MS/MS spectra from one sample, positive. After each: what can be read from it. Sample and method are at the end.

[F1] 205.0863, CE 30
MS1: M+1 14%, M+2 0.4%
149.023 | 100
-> The ion is C12H13O3+. (p = 0.97). Retention 718 s.
Ranked candidates: 4-acetyl-2-prop-2-enoxybenzaldehyde, C=CCOc1cc(C(C)=O)ccc1C=O as [M+H]+ 0.06; Monobutyl phthalate, CCCCOC(=O)c1ccccc1C(=O)O as [M+H-H2O]+ 0.04; none of these 0.90
Fragment ions: 149.023 = C8H5O3+ loss of C4H8

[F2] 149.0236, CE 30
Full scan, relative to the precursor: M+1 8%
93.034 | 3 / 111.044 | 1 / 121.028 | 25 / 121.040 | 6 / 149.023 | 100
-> The ion is C8H5O3+. (p = 1.00). Retention 719 s.
Fragment ions: 93.034 = C6H5O+ loss of C2O2; 121.028 = C7H5O2+ loss of CO; 149.023 = C8H5O3+ precursor

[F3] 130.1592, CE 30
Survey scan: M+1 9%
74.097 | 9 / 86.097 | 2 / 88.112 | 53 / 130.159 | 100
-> The ion is C8H20N+. Class: Organonitrogen compounds. (p = 1.00). Retention 719 s.
Fragment ions: 74.097 = C4H12N+ loss of C4H8; 88.112 = C5H14N+ loss of C3H6; 130.159 = C8H20N+ precursor

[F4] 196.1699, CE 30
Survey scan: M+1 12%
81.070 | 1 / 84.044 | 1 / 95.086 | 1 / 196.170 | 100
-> The ion is C12H22NO+. (p = 1.00). Retention 719 s.
Fragment ions: 81.070 = C6H9+; 84.044 = C4H6NO+; 95.086 = C7H11+; 196.170 = C12H22NO+ precursor

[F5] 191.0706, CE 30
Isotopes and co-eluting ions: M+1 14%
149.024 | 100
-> The ion is C11H11O3+. (p = 0.95). Retention 720 s.
Ranked candidates for C11H12O4 [M+H-H2O]+: 2-propoxycarbonylbenzoic acid, CCCOC(=O)c1ccccc1C(=O)O 0.30; none of these 0.70
Fragment ions: 149.024 = C8H5O3+ loss of C3H6

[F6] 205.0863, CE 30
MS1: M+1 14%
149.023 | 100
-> The ion is C12H13O3+. (p = 0.97). Retention 721 s.
Ranked candidates: 4-acetyl-2-prop-2-enoxybenzaldehyde, C=CCOc1cc(C(C)=O)ccc1C=O as [M+H]+ 0.06; Monobutyl phthalate, CCCCOC(=O)c1ccccc1C(=O)O as [M+H-H2O]+ 0.04; none of these 0.90
Fragment ions: 149.023 = C8H5O3+ loss of C4H8

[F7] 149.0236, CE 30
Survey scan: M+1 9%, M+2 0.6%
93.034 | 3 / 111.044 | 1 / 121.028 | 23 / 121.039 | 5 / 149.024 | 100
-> The ion is C8H5O3+. (p = 1.00). Retention 722 s.
Fragment ions: 93.034 = C6H5O+ loss of C2O2; 121.028 = C7H5O2+ loss of CO; 149.024 = C8H5O3+ precursor

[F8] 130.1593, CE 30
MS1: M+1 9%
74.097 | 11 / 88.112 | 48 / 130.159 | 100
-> The ion is C8H20N+. Class: Organonitrogen compounds. (p = 1.00). Retention 722 s.
Fragment ions: 74.097 = C4H12N+ loss of C4H8; 88.112 = C5H14N+ loss of C3H6; 130.159 = C8H20N+ precursor

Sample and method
Organism: Arabidopsis thaliana
Acquired on: Thermo Q Exactive HF hybrid Orbitrap
Method: lipidomics, CSH C18, positive mode
Material: plant tissue
Project: Arabidopsis Nit1 knockout metabolomics
Accession: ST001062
